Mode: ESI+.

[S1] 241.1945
w (<4%): 112.0496,79.0386
m (4-15%): 131.0853 [C10H11+],143.0854 [C11H11+ (loss of C7H14)],157.1012 [C12H13+ (loss of C6H12)],117.0699 [C9H9+],159.1170 [C12H15+ (loss of C6H10)],145.1003 [C11H13+ (loss of C7H12)],101.9811,81.0700 [C6H9+],135.0832,97.1010 [C7H13+]
s (15-50%): 185.1323 [C14H17+ (loss of C4H8)],199.1483 [C15H19+ (loss of C3H6)],129.0698 [C10H9+],173.1325 [C13H17+ (loss of C5H8)],171.1167 [C13H15+ (loss of C5H10)]
vs (>50%): 241.1950 [C18H25+ precursor]
Result: The ion is C18H25+. It comes off at 5.5 min.

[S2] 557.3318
m (4-15%): 369.2287,143.1064 [C8H15O2+],67.0545 [C5H7+],135.0804 [C9H11O+],81.0700 [C6H9+],79.0544 [C6H7+],539.3207 [C29H47O9+ (loss of H2O)],69.0702 [C5H9+],69.0337 [C4H5O+]
s (15-50%): 227.1277 [C12H19O4+],83.0856 [C6H11+],107.0854 [C8H11+],153.0911 [C9H13O2+],55.0546 [C4H7+],171.1015 [C9H15O3+]
vs (>50%): 125.0960 [C8H13O+],97.1011 [C7H13+],189.1120 [C9H17O4+]
Result: The ion is C29H49O10+. It comes off at 5.5 min.

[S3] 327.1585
w (<4%): 157.0650,95.0851,138.0627
m (4-15%): 327.1581 [C20H23O4+ precursor],145.0649 [C10H9O+],295.1318 [C19H19O3+ (loss of CH4O)],203.1066 [C13H15O2+],189.0908 [C12H13O2+],131.0489 [C9H7O+],121.0648 [C8H9O+],175.0758 [C11H11O2+]
s (15-50%): 151.0750 [C9H11O2+],163.0753 [C10H11O2+],133.0646 [C9H9O+]
vs (>50%): 137.0596 [C8H9O2+]
Result: The ion is C20H23O4+. It comes off at 5.6 min.
Chance of each structure: 0.30 Secoisolariciresinol, COc1cc(CC(CO)C(CO)Cc2ccc(O)c(OC)c2)ccc1O as [M+H-2H2O]+ | 0.03 COc1ccc2c(c1)CC(C1COc3ccc(OC)cc3C1)CO2 as [M+H]+ | 0.67 something else

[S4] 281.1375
m (4-15%): 96.0889,82.0733,57.0340 [C3H5O+],108.0891,85.0284 [C4H5O2+],68.0578,119.0851 [C9H11+],259.0641,123.1169 [C9H15+],133.1008 [C10H13+],111.0434 [C6H7O2+]
s (15-50%): 95.0854 [C7H11+],81.0698 [C6H9+],69.0338 [C4H5O+],67.0546 [C5H7+],109.1013 [C8H13+]
vs (>50%): 135.0804 [C9H11O+],107.0854 [C8H11+]
Result: The ion is C15H21O5+. It comes off at 5.6 min.

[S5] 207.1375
m (4-15%): 149.0963 [C10H13O+ (loss of C3H6O)],107.0856 [C8H11+],109.0650 [C7H9O+ (loss of C6H10O)],105.0697 [C8H9+],189.1273 [C13H17O+ (loss of H2O)],107.0491 [C7H7O+],79.0544 [C6H7+],147.0802 [C10H11O+ (loss of C3H8O)],121.0648 [C8H9O+ (loss of C5H10O)]
s (15-50%): 147.1166 [C11H15+ (loss of C2H4O2)],95.0857 [C7H11+],91.0540 [C7H7+],95.0490 [C6H7O+],84.9597,93.0698 [C7H9+],81.0699 [C6H9+],119.0856 [C9H11+ (loss of C4H8O2)]
vs (>50%): 207.1379 [C13H19O2+ precursor]
Result: The ion is C13H19O2+. It comes off at 5.6 min.

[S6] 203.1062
w (<4%): 145.1017 [C11H13+ (loss of C2H2O2)],160.0523,119.0852 [C9H11+ (loss of C4H4O2)],91.0543 [C7H7+],147.9415,129.9789,175.1119 [C12H15O+ (loss of CO)],86.8724,71.0002
m (4-15%): 128.0618 [C10H8+•],145.0651 [C10H9O+ (loss of C3H6O)],105.0694 [C8H9+ (loss of C5H6O2)]
s (15-50%): 143.0853 [C11H11+ (loss of C2H4O2)],188.0833 [C12H12O2+•],175.0754 [C11H11O2+ (loss of C2H4)],174.0677 [C11H10O2+•]
vs (>50%): 203.1066 [C13H15O2+ precursor],171.0806 [C12H11O+ (loss of CH4O)]
Result: The ion is C13H15O2+. It comes off at 5.6 min.

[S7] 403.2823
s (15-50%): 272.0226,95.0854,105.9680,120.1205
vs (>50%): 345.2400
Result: Unknown. It comes off at 5.6 min.

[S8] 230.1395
w (<4%): 51.0687
m (4-15%): 109.1013 [C8H13+],124.0871 [C6H10N3+],133.1006,83.0856 [C6H11+],145.1014,192.9113,189.1134 [C10H13N4+ (loss of C2H3N)]
s (15-50%): 148.0868 [C8H10N3+ (loss of C4H6N2)]
vs (>50%): 230.1401 [C12H16N5+ precursor]
Result: Best ion formula, uncertain: C12H16N5+. It comes off at 5.7 min.

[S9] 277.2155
m (4-15%): 119.0855 [C9H11+],109.1012 [C8H13+],147.1169 [C11H15+],133.1008 [C10H13+],69.0702 [C5H9+],161.1324 [C12H17+],259.2048 [C18H27O+ (loss of H2O)]
s (15-50%): 107.0854 [C8H11+],81.0700 [C6H9+],135.1167 [C10H15+],95.0854 [C7H11+],79.0543 [C6H7+],121.1011 [C9H13+],149.1324 [C11H17+],67.0545 [C5H7+],105.0698 [C8H9+]
vs (>50%): 277.2157 [C18H29O2+ precursor],93.0698 [C7H9+]
Result: The ion is C18H29O2+. It comes off at 5.7 min.

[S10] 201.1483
w (<4%): 106.0842
m (4-15%): 109.1013 [C8H13+ (loss of C3H8O3)],159.1160,145.1011,103.0754 [C5H11O2+ (loss of C6H10O)],67.0546 [C5H7+]
s (15-50%): 127.1119 [C8H15O+ (loss of C3H6O2)],201.1481 [C11H21O3+ precursor],57.0339 [C3H5O+],145.1221 [C8H17O2+ (loss of C3H4O)],89.0597
vs (>50%): 57.0704 [C4H9+]
Result: The ion is C11H21O3+. It comes off at 5.8 min.

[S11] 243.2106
m (4-15%): 145.1009 [C11H13+ (loss of C7H14)],187.1481 [C14H19+ (loss of C4H8)],95.0855 [C7H11+],117.0698 [C9H9+],161.1328 [C12H17+ (loss of C6H10)],121.1004 [C9H13+],59.0495,162.1854,121.8407
s (15-50%): 131.0854 [C10H11+],173.1329 [C13H17+ (loss of C5H10)],159.1172 [C12H15+ (loss of C6H12)]
vs (>50%): 243.2109 [C18H27+ precursor]
Result: The ion is C18H27+. It comes off at 6.0 min.

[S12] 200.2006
w (<4%): 117.9593,159.1185,145.1011,83.0858 [C6H11+],100.0758 [C5H10NO+]
m (4-15%): 88.0756 [C4H10NO+],57.0703 [C4H9+],102.0913 [C5H12NO+ (loss of C7H14)]
s (15-50%): 74.0967 [C4H12N+]
vs (>50%): 200.2008 [C12H26NO+ precursor]
Result: Likely formula C12H25NO ([M+H]+, ion C12H26NO+). Likely class: Fatty Acyls. It comes off at 6.0 min.
Chance of each structure for C12H25NO [M+H]+: 0.38 Dodecanamide, CCCCCCCCCCCC(N)=O | 0.06 N,N-Dimethyldecanamide, CCCCCCCCCC(=O)N(C)C | 0.56 something else

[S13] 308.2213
w (<4%): 95.0853,93.0700,83.0855,81.0701,135.0806
m (4-15%): 99.0803 [C6H11O+],125.0960 [C8H13O+],308.2229 [C18H30NO3+ precursor],107.0854 [C8H11+],79.0545 [C6H7+],193.1416,67.0545 [C5H7+],80.0497 [C5H6N+],138.1274 [C9H16N+]
s (15-50%): 290.2111 [C18H28NO2+ (loss of H2O)],164.1070 [C10H14NO+],71.0860 [C5H11+]
vs (>50%): 192.1382 [C12H18NO+]
Result: Likely formula C18H29NO3 ([M+H]+, ion C18H30NO3+). It comes off at 6.1 min.

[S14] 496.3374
m (4-15%): 496.3396 [C24H51NO7P+ precursor],60.0812 [C3H10N+],155.1051,158.1028,169.1161,185.0938 [C6H18O4P+],124.9993 [C2H6O4P+]
s (15-50%): 86.0964 [C5H12N+]
vs (>50%): 184.0730 [C5H15NO4P+],104.1070 [C5H14NO+]
Result: Lipid: LPC 16:0 (C24H50NO7P, [M+H]+). Branching and the place of the chain on the backbone are not determined. It comes off at 6.2 min.

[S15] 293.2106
m (4-15%): 247.2056 [C17H27O+ (loss of CH2O2)],55.0548 [C4H7+],67.0546 [C5H7+],107.0854 [C8H11+],223.1331 [C13H19O3+ (loss of C5H10)],149.0961 [C10H13O+],71.0858 [C5H11+],137.0959 [C9H13O+]
s (15-50%): 95.0492 [C6H7O+],151.1118 [C10H15O+],275.1996 [C18H27O2+ (loss of H2O)],125.0961 [C8H13O+],81.0700 [C6H9+],95.0855 [C7H11+],163.1116 [C11H15O+],55.0183 [C3H3O+],93.0699 [C7H9+]
vs (>50%): 293.2102 [C18H29O3+ precursor]
Result: The ion is C18H29O3+. Likely class: Fatty Acyls. It comes off at 6.2 min.

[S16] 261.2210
m (4-15%): 105.0697 [C8H9+],131.0855 [C10H11+],147.1167 [C11H15+],149.1330 [C11H17+],109.1010 [C8H13+],119.0856 [C9H11+]
s (15-50%): 93.0698 [C7H9+],243.2108 [C18H27+ (loss of H2O)],121.1012 [C9H13+],135.1168 [C10H15+],173.1332 [C13H17+ (loss of C5H12O)],81.0701 [C6H9+],145.1014 [C11H13+],95.0857 [C7H11+],79.0543 [C6H7+],107.0855 [C8H11+],159.1172 [C12H15+]
vs (>50%): 261.2208 [C18H29O+ precursor]
Result: The ion is C18H29O+. It comes off at 6.3 min.

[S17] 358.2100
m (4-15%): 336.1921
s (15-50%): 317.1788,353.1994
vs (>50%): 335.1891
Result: Unassigned. It comes off at 6.3 min.

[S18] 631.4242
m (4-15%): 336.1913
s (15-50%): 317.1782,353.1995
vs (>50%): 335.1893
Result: Unknown. It comes off at 6.3 min.

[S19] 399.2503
w (<4%): 399.2474 [C18H40O7P+ precursor]
m (4-15%): 124.9997 [C2H6O4P+],59.0496 [C3H7O+]
s (15-50%): 83.0856 [C6H11+],55.0547 [C4H7+],299.1612 [C12H28O6P+ from *OP(=O)(OCCOCCCC)OCCOCCCC],98.9841 [H4O4P+],143.0102 [C2H8O5P+]
vs (>50%): 199.0728 [C6H16O5P+],57.0703 [C4H9+ from *CCCC],101.0960 [C6H13O+ from *CCOCCCC]
Result: [M+H]+ of C18H39O7P: Tri(butoxyethyl)phosphate, CCCCOCCOP(=O)(OCCOCCCC)OCCOCCCC. Likely class: Organic phosphoric acids and derivatives. It comes off at 6.5 min.
Chance of each structure for C18H39O7P [M+H]+: 0.97 Tri(butoxyethyl)phosphate, CCCCOCCOP(=O)(OCCOCCCC)OCCOCCCC | 0.03 something else

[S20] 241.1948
w (<4%): 57.0702 [C4H9+],69.0701 [C5H9+],105.0696 [C8H9+],161.1330 [C12H17+ (loss of C6H8)],187.1486 [C14H19+ (loss of C4H6)],128.0621
m (4-15%): 131.0856 [C10H11+],129.0697 [C10H9+],143.0854 [C11H11+ (loss of C7H14)],117.0697 [C9H9+],157.1011 [C12H13+ (loss of C6H12)],147.1168 [C11H15+ (loss of C7H10)],159.1163 [C12H15+ (loss of C6H10)]
s (15-50%): 173.1327 [C13H17+ (loss of C5H8)],199.1481 [C15H19+ (loss of C3H6)],185.1326 [C14H17+ (loss of C4H8)],171.1166 [C13H15+ (loss of C5H10)]
vs (>50%): 241.1949 [C18H25+ precursor]
Result: The ion is C18H25+. It comes off at 6.5 min.

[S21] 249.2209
m (4-15%): 97.1011 [C7H13+]
s (15-50%): 81.0700 [C6H9+],151.1117 [C10H15O+ (loss of C7H14)],81.0336 [C5H5O+],95.0491 [C6H7O+],69.0701 [C5H9+],67.0545 [C5H7+],95.0853 [C7H11+],133.1010 [C10H13+],93.0698 [C7H9+],107.0855 [C8H11+],55.0546 [C4H7+],83.0493 [C5H7O+],105.0698 [C8H9+],79.0542 [C6H7+],165.1273 [C11H17O+ (loss of C6H12)],121.1009 [C9H13+]
vs (>50%): 249.2211 [C17H29O+ precursor]
Result: The ion is C17H29O+. It comes off at 6.6 min.

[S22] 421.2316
m (4-15%): 221.0547 [C6H15NaO5P+],203.0432
s (15-50%): 146.9815 [C2H5NaO4P+],321.1433 [C12H27NaO6P+]
vs (>50%): 421.2316 [C18H39NaO7P+ precursor]
Result: Likely formula C18H39O7P ([M+Na]+, ion C18H39NaO7P+). Likely class: Organic phosphoric acids and derivatives. It comes off at 6.6 min.
Chance of each structure for C18H39O7P [M+Na]+: 0.17 Tri(butoxyethyl)phosphate, CCCCOCCOP(=O)(OCCOCCCC)OCCOCCCC | 0.83 something else

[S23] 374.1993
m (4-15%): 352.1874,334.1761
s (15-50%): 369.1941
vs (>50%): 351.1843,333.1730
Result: Not annotated. It comes off at 6.6 min.

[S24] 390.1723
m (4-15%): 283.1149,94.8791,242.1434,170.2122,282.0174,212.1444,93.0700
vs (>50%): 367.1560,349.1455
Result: No confident match or formula. It comes off at 6.6 min.

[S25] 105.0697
w (<4%): 58.0656,51.0235 [C4H3+ (loss of C4H6)],79.9945,68.8930,55.0183
m (4-15%): 95.0492,64.9275
s (15-50%): 53.0391 [C4H5+ (loss of C4H4)],79.0543 [C6H7+ (loss of C2H2)],103.0542
vs (>50%): 105.0699 [C8H9+ precursor]
Result: The ion is C8H9+. It comes off at 6.7 min.

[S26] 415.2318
m (4-15%): 171.1015 [C9H15O3+],135.0806 [C9H11O+],55.0547 [C4H7+],81.0700 [C6H9+],67.0546 [C5H7+],119.0858 [C9H11+],69.0338 [C4H5O+],189.1903,409.8063,143.1071 [C8H15O2+],102.1038
s (15-50%): 83.0856 [C6H11+],227.1281 [C12H19O4+],107.0855 [C8H11+],415.2333 [C21H35O8+ precursor]
vs (>50%): 125.0960 [C8H13O+],97.1012 [C7H13+],189.1124 [C9H17O4+]
Result: The ion is C21H35O8+. It comes off at 6.8 min.

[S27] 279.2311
m (4-15%): 79.0544 [C6H7+],97.1013 [C7H13+]
s (15-50%): 109.1010 [C8H13+],93.0698 [C7H9+],135.1165 [C10H15+],69.0701 [C5H9+],107.0852 [C8H11+],123.1168 [C9H15+],121.1009 [C9H13+],204.0433,153.1274 [C10H17O+],83.0857 [C6H11+],261.2210 [C18H29O+ (loss of H2O)],57.0704 [C4H9+]
vs (>50%): 95.0853 [C7H11+],81.0699 [C6H9+],279.2317 [C18H31O2+ precursor],67.0545 [C5H7+]
Result: The ion is C18H31O2+. Likely class: Fatty Acyls. It comes off at 6.9 min.

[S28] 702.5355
m (4-15%): 420.8870,523.4996,196.7818,203.9100,83.0949
s (15-50%): 71.0857 [C5H11+],85.1012 [C6H13+],57.0703 [C4H9+]
vs (>50%): 89.0596 [C4H9O2+],133.0859 [C6H13O3+]
Result: Likely formula C35H72O12 ([M+NH4]+, ion C35H76NO12+). Likely class: Organooxygen compounds. It comes off at 6.9 min.
Chance of each structure for C35H72O12 [M+NH4]+: 0.30 CCCCCCCCCCCCCOCCOCCOCCOCCOCCOCCOCCOCCOCCOCCOCCO | 0.08 CC(C)CCCCCCCCCCOCCOCCOCCOCCOCCOCCOCCOCCOCCOCCOCCO | 0.62 something else

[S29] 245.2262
m (4-15%): 93.0700 [C7H9+],107.0856 [C8H11+],119.0853 [C9H11+],135.1166 [C10H15+],67.0545 [C5H7+],81.0700 [C6H9+],149.1327 [C11H17+ (loss of C7H12)],91.0543 [C7H7+],163.1487 [C12H19+ (loss of C6H10)],79.0545 [C6H7+],97.1013 [C7H13+]
s (15-50%): 161.1321 [C12H17+ (loss of C6H12)],133.1010 [C10H13+],121.1011 [C9H13+],147.1167 [C11H15+ (loss of C7H14)],175.1484 [C13H19+ (loss of C5H10)],95.0856 [C7H11+]
vs (>50%): 245.2260 [C18H29+ precursor]
Result: The ion is C18H29+. It comes off at 7.4 min.

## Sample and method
Organism: Homo sapiens
Acquired on: Q Exactive
Run details: method: C18 reverse phase, positive mode, Q Exactive; time: visit 1; treatment: sleep restriction/sleep loss; material: stool; extract: ethanol-water (9:1)
Data set: ONR Primary - Stool
Tags: metabolomics, GNPS, Humans, Sleep
